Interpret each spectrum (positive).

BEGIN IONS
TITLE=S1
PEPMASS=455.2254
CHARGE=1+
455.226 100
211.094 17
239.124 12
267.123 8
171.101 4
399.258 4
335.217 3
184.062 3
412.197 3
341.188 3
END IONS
Ion formula probably C21H36NaO9+. Retention time: 258 s.
Assigned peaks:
  m/z 455.226 C21H36NaO9+ (precursor)
  m/z 335.217 C18H32NaO4+ loss of C3H4O5
  m/z 267.123 C14H19O5+ loss of C7H17NaO4
  m/z 239.124 C11H20NaO4+
  m/z 211.094 C9H16NaO4+
  m/z 171.101 C9H15O3+

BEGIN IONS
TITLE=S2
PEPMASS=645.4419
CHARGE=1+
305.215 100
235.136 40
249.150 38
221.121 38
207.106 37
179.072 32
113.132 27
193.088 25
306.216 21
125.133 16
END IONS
Ion formula C32H69O8S2+; adduct and structure open. Retention time: 320 s.
Assigned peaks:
  m/z 305.215 C16H33O3S+
  m/z 235.136 C11H23O3S+
  m/z 221.121 C10H21O3S+
  m/z 207.106 C9H19O3S+
  m/z 193.088 C8H17O3S+
  m/z 125.133 C9H17+
  m/z 113.132 C8H17+

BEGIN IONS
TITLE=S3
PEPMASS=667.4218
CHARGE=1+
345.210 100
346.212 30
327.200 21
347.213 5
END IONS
Ion formula C32H68NaO8S2+; adduct and structure open. This ion alone may not settle the call. Retention time: 321 s.
Assigned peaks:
  m/z 345.210 C18H33O4S+

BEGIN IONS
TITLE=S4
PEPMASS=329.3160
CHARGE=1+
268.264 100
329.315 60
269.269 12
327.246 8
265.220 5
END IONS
Likely formula C19H40N2O2 ([M+H]+, ion C19H41N2O2+). Retention time: 329 s.
Possible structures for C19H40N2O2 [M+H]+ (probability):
  N,N-dimethyl-3-(tetradecanoylamino)propan-1-amine oxide, CCCCCCCCCCCCCC(=O)NCCC[N+](C)(C)[O-] 46%
  other 54%
Assigned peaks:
  m/z 329.315 C19H41N2O2+ (precursor)
  m/z 268.264 C17H34NO+ loss of C2H7NO

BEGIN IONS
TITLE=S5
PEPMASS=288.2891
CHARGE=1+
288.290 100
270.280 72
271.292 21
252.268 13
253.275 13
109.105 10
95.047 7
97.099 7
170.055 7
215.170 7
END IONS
Likely formula C17H37NO2 ([M+H]+, ion C17H38NO2+). Retention time: 332 s.
Assigned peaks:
  m/z 288.290 C17H38NO2+ (precursor)
  m/z 270.280 C17H36NO+ loss of H2O
  m/z 252.268 C17H34N+ loss of 2 H2O

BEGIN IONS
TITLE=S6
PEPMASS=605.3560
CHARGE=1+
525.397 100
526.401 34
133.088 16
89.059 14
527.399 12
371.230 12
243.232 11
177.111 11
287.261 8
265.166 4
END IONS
Likely formula C27H56O12S ([M+H]+, ion C27H57O12S+). Likely class: Organic sulfuric acids and derivatives. Retention time: 345 s.
Possible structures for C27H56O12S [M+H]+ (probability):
  CCCCCCCCCCCOCCOCCOCCOCCOCCOCCOCCOCCOS(=O)(=O)O (in silico) 22%
  other 78%
Assigned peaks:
  m/z 525.397 C27H57O9+ loss of SO3
  m/z 243.232 C15H31O2+
  m/z 177.111 C8H17O4+
  m/z 89.059 C4H9O2+

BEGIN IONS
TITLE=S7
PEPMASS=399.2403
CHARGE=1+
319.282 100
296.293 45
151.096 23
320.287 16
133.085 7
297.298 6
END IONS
Likely formula C18H38O7S ([M+H]+, ion C18H39O7S+). Likely class: Organic sulfuric acids and derivatives. Retention time: 347 s.
Possible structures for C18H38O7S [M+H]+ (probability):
  2-[2-(2-dodecoxyethoxy)ethoxy]ethyl hydrogen sulfate, CCCCCCCCCCCCOCCOCCOCCOS(=O)(=O)O 50%
  other 50%
Assigned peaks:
  m/z 319.282 C18H39O4+ loss of SO3
  m/z 151.096 C6H15O4+
  m/z 133.085 C6H13O3+

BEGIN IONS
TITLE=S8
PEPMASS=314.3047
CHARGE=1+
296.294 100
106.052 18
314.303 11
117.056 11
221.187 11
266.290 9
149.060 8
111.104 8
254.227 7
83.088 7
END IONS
Likely formula C19H39NO2 ([M+H]+, ion C19H40NO2+). Retention time: 351 s.
Assigned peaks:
  m/z 314.303 C19H40NO2+ (precursor)
  m/z 296.294 C19H38NO+ loss of H2O

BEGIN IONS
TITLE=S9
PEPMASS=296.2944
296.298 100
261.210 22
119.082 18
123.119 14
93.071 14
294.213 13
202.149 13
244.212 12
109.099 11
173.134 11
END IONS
No annotation. Retention time: 355 s.

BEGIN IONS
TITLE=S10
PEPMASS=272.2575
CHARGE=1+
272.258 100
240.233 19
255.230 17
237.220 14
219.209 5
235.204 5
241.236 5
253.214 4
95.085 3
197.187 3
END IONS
Ion formula C16H34NO2+; adduct and structure open. Retention time: 366 s.
Assigned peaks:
  m/z 272.258 C16H34NO2+ (precursor)
  m/z 255.230 C16H31O2+ loss of NH3
  m/z 240.233 C15H30NO+ loss of CH4O
  m/z 237.220 C16H29O+ loss of H2O + NH3
  m/z 219.209 C16H27+ loss of 2 H2O + NH3
  m/z 95.085 C7H11+ loss of C9H23NO2

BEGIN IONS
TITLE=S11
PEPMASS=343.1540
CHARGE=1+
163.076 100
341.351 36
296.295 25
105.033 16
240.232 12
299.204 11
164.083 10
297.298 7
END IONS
[M+H]+ of C20H22O5: Di(propylene glycol) dibenzoate, CC(COCC(C)OC(=O)c1ccccc1)OC(=O)c1ccccc1, or an isomer much like it. Likely class: Benzene and substituted derivatives. Retention time: 369 s.
Possible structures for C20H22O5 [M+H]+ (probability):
  Di(propylene glycol) dibenzoate, CC(COCC(C)OC(=O)c1ccccc1)OC(=O)c1ccccc1 43%
  2-(2-benzoyloxypropoxy)propyl benzoate, CC(COC(=O)c1ccccc1)OCC(C)OC(=O)c1ccccc1 17%
  2-(1-benzoyloxypropan-2-yloxy)propyl benzoate, CC(COC(=O)c1ccccc1)OC(C)COC(=O)c1ccccc1 10%
  3-(3-benzoyloxypropoxy)propyl benzoate, O=C(OCCCOCCCOC(=O)c1ccccc1)c1ccccc1 7%
  other 23%
Assigned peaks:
  m/z 163.076 C10H11O2+ loss of C10H12O3
  m/z 105.033 C7H5O+

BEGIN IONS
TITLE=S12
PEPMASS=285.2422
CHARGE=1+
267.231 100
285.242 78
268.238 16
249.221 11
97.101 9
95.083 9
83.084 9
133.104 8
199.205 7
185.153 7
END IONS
Ion formula C17H33O3+; adduct and structure open. Retention time: 374 s.
Assigned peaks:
  m/z 285.242 C17H33O3+ (precursor)
  m/z 267.231 C17H31O2+ loss of H2O
  m/z 249.221 C17H29O+ loss of 2 H2O
  m/z 199.205 C13H27O+ loss of C4H6O2
  m/z 185.153 C11H21O2+ loss of C6H12O
  m/z 97.101 C7H13+ loss of C10H20O3
  m/z 83.084 C6H11+

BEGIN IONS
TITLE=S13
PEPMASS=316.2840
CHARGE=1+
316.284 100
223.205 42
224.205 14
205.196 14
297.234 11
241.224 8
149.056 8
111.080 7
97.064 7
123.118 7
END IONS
Ion formula C18H38NO3+; adduct and structure open. Retention time: 380 s.
Assigned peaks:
  m/z 316.284 C18H38NO3+ (precursor)
  m/z 223.205 C15H27O+ loss of C3H11NO2
  m/z 205.196 C15H25+ loss of C3H13NO3
  m/z 123.118 C9H15+ loss of C9H23NO3
  m/z 111.080 C7H11O+
  m/z 97.064 C6H9O+

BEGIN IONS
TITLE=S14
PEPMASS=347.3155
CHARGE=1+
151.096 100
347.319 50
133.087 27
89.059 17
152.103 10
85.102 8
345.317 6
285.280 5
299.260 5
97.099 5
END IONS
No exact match. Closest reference: Triethylene Glycol Monododecyl Ether, CCCCCCCCCCCCOCCOCCOCCO ([M+H]+ 319.2843), shifted by +28.0313 (+C2H4). Likely C20H42O4, observed as [M+H]+. The scaffold is a hypothesis. Retention time: 400 s.
Assigned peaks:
  m/z 151.096 C6H15O4+ loss of C14H28
  m/z 85.102 C6H13+

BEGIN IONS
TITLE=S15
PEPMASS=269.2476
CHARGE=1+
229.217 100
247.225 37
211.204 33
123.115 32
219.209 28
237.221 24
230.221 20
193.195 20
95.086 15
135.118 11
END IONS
Ion formula C17H33O2+; adduct and structure open. Likely class: Fatty Acyls. Retention time: 414 s.
Assigned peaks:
  m/z 237.221 C16H29O+ loss of CH4O
  m/z 229.217 C14H29O2+ loss of C3H4
  m/z 219.209 C16H27+ loss of CH6O2
  m/z 211.204 C14H27O+ loss of C3H6O
  m/z 193.195 C14H25+ loss of C3H8O2
  m/z 123.115 C9H15+ loss of C8H18O2
  m/z 95.086 C7H11+ loss of C10H22O2

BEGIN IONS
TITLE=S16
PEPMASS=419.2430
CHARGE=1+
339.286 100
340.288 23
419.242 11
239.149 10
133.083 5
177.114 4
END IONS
Likely formula C19H40O6S ([M+Na]+, ion C19H40NaO6S+). Likely class: Organic sulfuric acids and derivatives. Retention time: 422 s.
Possible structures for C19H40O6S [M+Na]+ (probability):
  2-(2-pentadecoxyethoxy)ethyl hydrogen sulfate, CCCCCCCCCCCCCCCOCCOCCOS(=O)(=O)O 20%
  1,3-bis(2-ethylhexoxy)propan-2-yl hydrogen sulfate, CCCCC(CC)COCC(COCC(CC)CCCC)OS(=O)(=O)O 7%
  [(2R)-3-hexadecoxy-2-hydroxypropyl] hydrogen sulfate, CCCCCCCCCCCCCCCCOCC(O)COS(=O)(=O)O 6%
  1,3-bis(6-methylheptoxy)propan-2-yl hydrogen sulfate, CC(C)CCCCCOCC(COCCCCCC(C)C)OS(=O)(=O)O 5%
  other 62%
Assigned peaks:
  m/z 419.242 C19H40NaO6S+ (precursor)
  m/z 339.286 C19H40NaO3+ loss of SO3
  m/z 239.149 C10H23O6+ loss of C9H17NaS

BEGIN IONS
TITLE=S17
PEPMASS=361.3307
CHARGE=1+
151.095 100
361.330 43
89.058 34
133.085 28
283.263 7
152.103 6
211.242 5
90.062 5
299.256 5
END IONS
Ion formula C21H45O4+; adduct and structure open. Likely class: Organooxygen compounds. Retention time: 432 s.
Assigned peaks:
  m/z 361.330 C21H45O4+ (precursor)
  m/z 299.256 C18H35O3+ loss of C3H10O
  m/z 283.263 C18H35O2+ loss of C3H10O2
  m/z 211.242 C15H31+ loss of C6H14O4
  m/z 151.095 C6H15O4+

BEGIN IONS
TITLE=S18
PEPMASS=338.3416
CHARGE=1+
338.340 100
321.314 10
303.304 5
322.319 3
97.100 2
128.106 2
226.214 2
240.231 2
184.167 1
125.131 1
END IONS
[M+H]+ of FA 22:1 amide, C22H43NO. Retention time: 506 s.
Assigned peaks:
  m/z 338.340 C22H44NO+ (precursor)
  m/z 321.314 C22H41O+ loss of NH3
  m/z 303.304 C22H39+ loss of H2O + NH3
  m/z 240.231 C15H30NO+ loss of C7H14
  m/z 226.214 C14H28NO+ loss of C8H16
  m/z 128.106 C7H14NO+
  m/z 125.131 C9H17+
  m/z 97.100 C7H13+

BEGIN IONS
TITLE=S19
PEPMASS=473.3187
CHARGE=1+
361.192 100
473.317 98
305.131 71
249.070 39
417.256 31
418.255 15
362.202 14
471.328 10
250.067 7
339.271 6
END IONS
Likely formula C29H45O3P ([M+H]+, ion C29H46O3P+). Likely class: Benzene and substituted derivatives. Retention time: 508 s.
Possible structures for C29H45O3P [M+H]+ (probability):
  CC(C)(C)c1ccc(OP(C)(=O)Oc2ccc(C(C)(C)C)cc2C(C)(C)C)c(C(C)(C)C)c1 25%
  bis(2,4-ditert-butylphenyl) methyl phosphite, COP(Oc1ccc(C(C)(C)C)cc1C(C)(C)C)Oc1ccc(C(C)(C)C)cc1C(C)(C)C 14%
  Cc1cc(C(C)(C)C)c(OP(O)Oc2ccc(C(C)(C)C)cc2C(C)(C)C)c(C(C)(C)C)c1 11%
  other 50%
Assigned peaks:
  m/z 473.317 C29H46O3P+ (precursor)
  m/z 417.256 C25H38O3P+ loss of C4H8
  m/z 361.192 C21H30O3P+ loss of C8H16
  m/z 305.131 C17H22O3P+ loss of C12H24

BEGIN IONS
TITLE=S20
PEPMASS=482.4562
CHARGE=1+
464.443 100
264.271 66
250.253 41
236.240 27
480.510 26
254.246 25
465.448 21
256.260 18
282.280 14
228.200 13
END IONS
Fragments are those of a ceramide. Mass fits Cer 30:1;O2, C30H59NO3, as [M+H]+. Sum composition; the individual chains are not resolved. Retention time: 532 s.
Assigned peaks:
  m/z 464.443 C30H58NO2+ loss of H2O
  m/z 282.280 C18H36NO+
  m/z 254.246 C16H32NO+
  m/z 250.253 C17H32N+

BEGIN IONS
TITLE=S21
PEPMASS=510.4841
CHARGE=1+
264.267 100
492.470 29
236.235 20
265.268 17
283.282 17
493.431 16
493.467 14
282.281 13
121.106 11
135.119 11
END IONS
Head-group and chain ions give ceramide: Cer 18:1;O2/14:0, C32H63NO3, [M+H]+. Retention time: 562 s.
Assigned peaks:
  m/z 264.267 C18H34N+
  m/z 236.235 C16H30N+

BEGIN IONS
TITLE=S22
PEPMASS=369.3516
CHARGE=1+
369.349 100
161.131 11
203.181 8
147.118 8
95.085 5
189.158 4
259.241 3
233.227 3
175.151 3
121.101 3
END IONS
Ion formula C27H45+; adduct and structure open. Likely class: Steroids and steroid derivatives. Retention time: 577 s.
Possible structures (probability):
  CC(C)CCCC(C)C1CC2C3CC=C4CC(O)CCC4(C)C3CCC2(C)C1 as [M+H-H2O]+ 6%
  CCCCCCC(C)C1CCC2C3CC=C4CC(O)CCC4(C)C3CCC12C as [M+H-H2O]+ 5%
  5-beta-cholestan-3-beta,6-beta-diol, CC(C)CCCC(C)C1CCC2C3CC(O)C4CC(O)CCC4(C)C3CCC12C as [M+H-2H2O]+ 3%
  other 86%
Assigned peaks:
  m/z 369.349 C27H45+ (precursor)
  m/z 259.241 C19H31+ loss of C8H14
  m/z 233.227 C17H29+ loss of C10H16
  m/z 161.131 C12H17+
  m/z 121.101 C9H13+
  m/z 95.085 C7H11+

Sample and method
Organism or sample type: Homo sapiens
Acquired on: maXis
Preparation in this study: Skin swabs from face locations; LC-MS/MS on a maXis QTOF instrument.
Sample: material: facial skin swab; time: day 14, 4 hours after use; treatment: Colgate facial cleanser
Project: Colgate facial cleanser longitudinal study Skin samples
Keywords: Facial cleanser, skin, temporal
MassIVE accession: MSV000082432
